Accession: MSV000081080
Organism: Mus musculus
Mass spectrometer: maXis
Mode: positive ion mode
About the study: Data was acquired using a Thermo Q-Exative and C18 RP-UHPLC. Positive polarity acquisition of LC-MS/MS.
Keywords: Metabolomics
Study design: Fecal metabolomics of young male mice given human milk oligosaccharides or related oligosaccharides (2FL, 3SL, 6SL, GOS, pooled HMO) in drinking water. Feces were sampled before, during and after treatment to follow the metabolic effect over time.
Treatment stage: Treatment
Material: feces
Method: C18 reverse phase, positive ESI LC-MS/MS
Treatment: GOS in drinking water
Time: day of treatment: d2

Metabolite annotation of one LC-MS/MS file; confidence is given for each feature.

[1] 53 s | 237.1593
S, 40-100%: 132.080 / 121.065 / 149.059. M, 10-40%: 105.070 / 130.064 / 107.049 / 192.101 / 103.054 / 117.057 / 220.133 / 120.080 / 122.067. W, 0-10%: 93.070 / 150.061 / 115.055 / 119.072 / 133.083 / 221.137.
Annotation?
Ion C13H21N2O2+, likely [M+H]+ of C13H20N2O2; structure open. Confidence 0.75.
Peaks: 93.070: C7H9+ loss of C6H12N2O2 | 103.054: C8H7+ loss of C5H14N2O2 | 105.070: C8H9+ loss of C5H12N2O2 | 107.049: C7H7O+ loss of C6H14N2O | 115.055: C9H7+ loss of C4H14N2O2 | 117.057: C8H7N+• | 120.080: C8H10N+ loss of C5H11NO2 | 121.065: C8H9O+ loss of C5H12N2O | 132.080: C9H10N+ loss of C4H11NO2 | 149.059: C9H9O2+ loss of C4H12N2 | 192.101: C11H14NO2+ loss of C2H7N | 220.133: C13H18NO2+ loss of NH3

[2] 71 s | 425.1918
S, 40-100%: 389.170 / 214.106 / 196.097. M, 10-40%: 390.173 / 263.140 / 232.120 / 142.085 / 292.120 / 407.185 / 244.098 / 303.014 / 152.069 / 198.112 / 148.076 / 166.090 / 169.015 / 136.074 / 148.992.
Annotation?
Ion C20H29N2O8+, likely [M+H]+ of C20H28N2O8; structure open. Class: Carboxylic acids and derivatives. Confidence 0.91.
Candidates for C20H28N2O8 [M+H]+, with the chance of each: O=C(O)C(Cc1ccccc1)NC(=O)C1CCCN1CC(=O)C(O)C(O)C(O)CO (in silico) 18% | O=C(O)C(Cc1ccccc1)NC(=O)C1CCCN1CC1(O)OC(CO)C(O)C1O (in silico) 6% | other 76%
Peaks: 148.076: C9H10NO+ | 196.097: C10H14NO3+ | 198.112: C10H16NO3+ | 214.106: C10H16NO4+ | 232.120: C13H16N2O2+• | 244.098: C14H14NO3+ loss of C6H15NO5 | 263.140: C14H19N2O3+ loss of C6H10O5 | 292.120: C18H16N2O2+• | 389.170: C20H25N2O6+ loss of 2 H2O

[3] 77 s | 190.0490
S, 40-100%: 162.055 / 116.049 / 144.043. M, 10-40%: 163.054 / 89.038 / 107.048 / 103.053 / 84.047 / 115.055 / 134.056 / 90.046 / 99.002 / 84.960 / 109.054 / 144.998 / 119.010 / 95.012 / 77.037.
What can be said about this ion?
Ion formula C10H8NO3+; adduct and structure open. Confidence 0.96.
Peaks: 89.038: C7H5+ loss of C3H3NO3 | 90.046: C7H6+• | 95.012: C5H3O2+ loss of C5H5NO | 103.053: C8H7+ loss of C2HNO3 | 107.048: C7H7O+ loss of C3HNO2 | 115.055: C9H7+ loss of CHNO3 | 116.049: C8H6N+ loss of C2H2O3 | 144.043: C9H6NO+ loss of CH2O2 | 162.055: C9H8NO2+ loss of CO
